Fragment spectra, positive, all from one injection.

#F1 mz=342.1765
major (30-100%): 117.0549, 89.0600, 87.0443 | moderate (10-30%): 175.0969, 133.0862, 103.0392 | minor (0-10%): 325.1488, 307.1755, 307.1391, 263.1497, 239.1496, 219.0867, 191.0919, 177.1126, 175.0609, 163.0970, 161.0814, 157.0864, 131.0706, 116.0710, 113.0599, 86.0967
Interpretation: Best ion formula, uncertain: C13H28NO9+. (p = 0.55). Observed at 3.8 min.
Assigned peaks: 87.0443 = C4H7O2+ | 89.0600 = C4H9O2+ | 103.0392 = C4H7O3+ | 113.0599 = C6H9O2+ | 117.0549 = C5H9O3+ | 131.0706 = C6H11O3+ | 175.0609 = C7H11O5+ | 175.0969 = C8H15O4+ | 177.1126 = C8H17O4+ | 191.0919 = C8H15O5+ | 239.1496 = C10H23O6+ | 263.1497 = C12H23O6+ | 307.1391 = C13H23O8+

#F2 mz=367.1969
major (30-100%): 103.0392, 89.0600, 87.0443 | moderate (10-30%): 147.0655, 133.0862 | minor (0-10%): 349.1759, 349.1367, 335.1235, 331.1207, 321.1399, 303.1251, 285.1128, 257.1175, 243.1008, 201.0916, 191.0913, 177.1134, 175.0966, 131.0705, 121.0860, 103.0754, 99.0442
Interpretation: The ion is C16H31O9+. (p = 0.93). Observed at 3.5 min.
Assigned peaks: 87.0443 = C4H7O2+ | 89.0600 = C4H9O2+ | 103.0392 = C4H7O3+ | 103.0754 = C5H11O2+ | 131.0705 = C6H11O3+ | 147.0655 = C6H11O4+ | 191.0913 = C8H15O5+

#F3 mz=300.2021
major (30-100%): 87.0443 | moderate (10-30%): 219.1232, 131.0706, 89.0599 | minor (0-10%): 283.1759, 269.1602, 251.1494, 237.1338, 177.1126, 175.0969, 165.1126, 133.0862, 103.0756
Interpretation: C12H30NO7+; most likely C12H26O7 as [M+NH4]+. No structure assigned. (p = 0.98). Observed at 3.6 min.
Structure candidates for C12H26O7 [M+NH4]+, most likely first: 0.27 COC(COCCOCCOCCOCCO)OC | 0.73 not listed
Assigned peaks: 87.0443 = C4H7O2+ | 89.0599 = C4H9O2+ | 131.0706 = C6H11O3+ | 219.1232 = C10H19O5+ | 237.1338 = C10H21O6+

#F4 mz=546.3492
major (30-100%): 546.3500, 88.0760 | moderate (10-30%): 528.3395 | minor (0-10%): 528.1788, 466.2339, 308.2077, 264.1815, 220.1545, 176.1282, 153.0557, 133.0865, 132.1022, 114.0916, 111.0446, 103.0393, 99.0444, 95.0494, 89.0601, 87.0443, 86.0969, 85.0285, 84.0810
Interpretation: C24H52NO12+; most likely C24H51NO12 as [M+H]+. No structure assigned. (p = 0.92). Observed at 3.8 min.
Structure candidates for C24H51NO12 [M+H]+, most likely first: 0.17 NCCOCCOCCOCCOCCOCCOCCOCCOCCOCCOCCOCCO | 0.04 OCCNCCOCCOCCOCCOCCOCCOCCOCCOCCOCCOCCO (in silico) | 0.79 not listed
Assigned peaks: 86.0969 = C5H12N+ | 88.0760 = C4H10NO+ | 89.0601 = C4H9O2+ | 114.0916 = C6H12NO+ | 132.1022 = C6H14NO2+ | 528.3395 = C24H50NO11+ | 546.3500 = C24H52NO12+ (precursor)

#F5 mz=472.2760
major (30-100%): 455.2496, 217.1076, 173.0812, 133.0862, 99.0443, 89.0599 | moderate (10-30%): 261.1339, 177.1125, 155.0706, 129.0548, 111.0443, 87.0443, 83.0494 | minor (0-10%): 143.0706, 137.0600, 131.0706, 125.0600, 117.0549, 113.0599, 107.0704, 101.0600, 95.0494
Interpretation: C20H42NO11+; most likely C20H38O11 as [M+NH4]+. No structure assigned. (p = 0.93). Observed at 3.7 min.
Structure candidates for C20H38O11 [M+NH4]+, most likely first: 0.12 OCCOCCOCCOCCOC1COC2C(OCCOCCOCCO)COC12 (in silico) | 0.03 OCCOCCOCCOCCOC=COC=COCCOCCOCCOCCO (in silico) | 0.85 not listed
Assigned peaks: 83.0494 = C5H7O+ | 87.0443 = C4H7O2+ | 89.0599 = C4H9O2+ | 95.0494 = C6H7O+ | 99.0443 = C5H7O2+ | 101.0600 = C5H9O2+ | 107.0704 = C4H11O3+ | 111.0443 = C6H7O2+ | 113.0599 = C6H9O2+ | 117.0549 = C5H9O3+ | 125.0600 = C7H9O2+ | 129.0548 = C6H9O3+ | 131.0706 = C6H11O3+ | 143.0706 = C7H11O3+ | 155.0706 = C8H11O3+ | 173.0812 = C8H13O4+ | 177.1125 = C8H17O4+ | 217.1076 = C10H17O5+ | 455.2496 = C20H39O11+

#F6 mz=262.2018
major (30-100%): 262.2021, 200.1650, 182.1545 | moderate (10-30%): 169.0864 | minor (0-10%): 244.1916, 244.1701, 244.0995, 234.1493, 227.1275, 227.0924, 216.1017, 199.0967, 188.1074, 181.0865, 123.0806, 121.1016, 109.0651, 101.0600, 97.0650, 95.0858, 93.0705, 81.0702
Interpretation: The ion is C13H28NO4+. (p = 0.91). Observed at 3.8 min.
Assigned peaks: 101.0600 = C5H9O2+ | 109.0651 = C7H9O+ | 182.1545 = C11H20NO+ | 200.1650 = C11H22NO2+ | 262.2021 = C13H28NO4+ (precursor)

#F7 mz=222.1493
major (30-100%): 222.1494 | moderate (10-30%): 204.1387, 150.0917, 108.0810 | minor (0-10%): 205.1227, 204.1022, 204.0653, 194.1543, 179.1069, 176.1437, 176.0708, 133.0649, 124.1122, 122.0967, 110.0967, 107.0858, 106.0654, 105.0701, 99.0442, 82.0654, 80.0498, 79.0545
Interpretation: The ion is C13H20NO2+. (p = 1.00). Observed at 3.7 min.
Assigned peaks: 79.0545 = C6H7+ | 80.0498 = C5H6N+ | 82.0654 = C5H8N+ | 99.0442 = C5H7O2+ | 105.0701 = C8H9+ | 106.0654 = C7H8N+ | 107.0858 = C8H11+ | 108.0810 = C7H10N+ | 110.0967 = C7H12N+ | 122.0967 = C8H12N+ | 124.1122 = C8H14N+ | 133.0649 = C9H9O+ | 150.0917 = C9H12NO+ | 176.1437 = C12H18N+ | 179.1069 = C11H15O2+ | 194.1543 = C12H20NO+ | 204.1387 = C13H18NO+ | 205.1227 = C13H17O2+ | 222.1494 = C13H20NO2+ (precursor)

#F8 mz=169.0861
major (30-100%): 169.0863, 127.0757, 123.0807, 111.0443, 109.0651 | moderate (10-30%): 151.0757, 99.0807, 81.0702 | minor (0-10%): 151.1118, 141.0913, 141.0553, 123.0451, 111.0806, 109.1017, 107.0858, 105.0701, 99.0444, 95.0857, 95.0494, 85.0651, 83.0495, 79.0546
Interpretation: The ion is C9H13O3+. (p = 1.00). Observed at 3.6 min.
Structure candidates for C9H12O3 [M+H]+, most likely first: 0.16 3-methyl-2-(3-oxobutyl)-2H-furan-5-one, CC(=O)CCC1OC(=O)C=C1C | 0.04 Epoxyoxophorone, CC1(C)CC(=O)C2OC2(C)C1=O | 0.03 2-(3-oxobutyl)cyclopentane-1,3-dione, CC(=O)CCC1C(=O)CCC1=O | 0.03 CC(=O)CCC1=C(C)COC1=O (in silico) | 0.74 not listed
Assigned peaks: 81.0702 = C6H9+ | 85.0651 = C5H9O+ | 95.0857 = C7H11+ | 99.0807 = C6H11O+ | 109.0651 = C7H9O+ | 111.0443 = C6H7O2+ | 123.0807 = C8H11O+ | 127.0757 = C7H11O2+ | 141.0913 = C8H13O2+ | 151.0757 = C9H11O2+ | 169.0863 = C9H13O3+ (precursor)

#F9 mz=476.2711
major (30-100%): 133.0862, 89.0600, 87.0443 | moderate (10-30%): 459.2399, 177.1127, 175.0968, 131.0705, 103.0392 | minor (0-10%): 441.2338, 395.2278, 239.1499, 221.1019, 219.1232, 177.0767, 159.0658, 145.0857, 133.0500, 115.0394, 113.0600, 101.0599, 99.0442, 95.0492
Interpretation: C19H42NO12+; most likely C19H38O12 as [M+NH4]+. No structure assigned. (p = 0.97). Observed at 3.7 min.
Assigned peaks: 87.0443 = C4H7O2+ | 89.0600 = C4H9O2+ | 99.0442 = C5H7O2+ | 101.0599 = C5H9O2+ | 103.0392 = C4H7O3+ | 113.0600 = C6H9O2+ | 115.0394 = C5H7O3+ | 131.0705 = C6H11O3+ | 133.0500 = C5H9O4+ | 159.0658 = C7H11O4+ | 175.0968 = C8H15O4+ | 177.0767 = C7H13O5+ | 177.1127 = C8H17O4+ | 219.1232 = C10H19O5+ | 395.2278 = C18H35O9+

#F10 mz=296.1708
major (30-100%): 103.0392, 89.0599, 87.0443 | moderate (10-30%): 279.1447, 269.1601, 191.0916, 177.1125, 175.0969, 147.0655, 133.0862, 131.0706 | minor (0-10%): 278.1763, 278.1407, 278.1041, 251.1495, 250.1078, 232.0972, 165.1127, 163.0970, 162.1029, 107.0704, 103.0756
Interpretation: Not annotated. Observed at 3.7 min.

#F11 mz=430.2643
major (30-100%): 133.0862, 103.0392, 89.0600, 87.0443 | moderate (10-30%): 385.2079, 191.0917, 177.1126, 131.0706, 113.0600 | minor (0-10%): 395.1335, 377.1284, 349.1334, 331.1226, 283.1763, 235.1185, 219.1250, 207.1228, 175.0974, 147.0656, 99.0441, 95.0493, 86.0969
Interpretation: C18H40NO10+; most likely C18H36O10 as [M+NH4]+. No structure assigned. (p = 0.92). Observed at 3.6 min.
Assigned peaks: 87.0443 = C4H7O2+ | 89.0600 = C4H9O2+ | 95.0493 = C6H7O+ | 103.0392 = C4H7O3+ | 113.0600 = C6H9O2+ | 131.0706 = C6H11O3+ | 147.0656 = C6H11O4+ | 175.0974 = C8H15O4+ | 177.1126 = C8H17O4+ | 191.0917 = C8H15O5+ | 207.1228 = C9H19O5+ | 235.1185 = C10H19O6+ | 283.1763 = C12H27O7+ | 385.2079 = C16H33O10+

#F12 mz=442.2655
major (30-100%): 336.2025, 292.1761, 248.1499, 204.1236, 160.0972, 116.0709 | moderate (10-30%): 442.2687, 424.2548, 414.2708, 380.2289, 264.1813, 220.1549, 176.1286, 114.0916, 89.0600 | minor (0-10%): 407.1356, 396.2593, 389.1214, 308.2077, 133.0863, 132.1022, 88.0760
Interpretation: Best ion formula, uncertain: C19H40NO10+. (p = 0.84). Observed at 3.7 min.
Assigned peaks: 88.0760 = C4H10NO+ | 89.0600 = C4H9O2+ | 114.0916 = C6H12NO+ | 116.0709 = C5H10NO2+ | 132.1022 = C6H14NO2+ | 160.0972 = C7H14NO3+ | 176.1286 = C8H18NO3+ | 204.1236 = C9H18NO4+ | 220.1549 = C10H22NO4+ | 248.1499 = C11H22NO5+ | 264.1813 = C12H26NO5+ | 292.1761 = C13H26NO6+ | 308.2077 = C14H30NO6+ | 336.2025 = C15H30NO7+ | 380.2289 = C17H34NO8+ | 414.2708 = C18H40NO9+ | 424.2548 = C19H38NO9+ | 442.2687 = C19H40NO10+ (precursor)

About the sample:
Source given for the study: environmental samples
Acquired on: Q Exactive
Preparation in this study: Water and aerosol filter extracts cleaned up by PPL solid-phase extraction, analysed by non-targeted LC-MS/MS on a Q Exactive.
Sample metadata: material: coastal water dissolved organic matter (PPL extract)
Title: IB Spray-Bio-DOM 2019 - Non-targted Metabolomics from Seaspray-Aerosol and River and Ocean DOM
Tags: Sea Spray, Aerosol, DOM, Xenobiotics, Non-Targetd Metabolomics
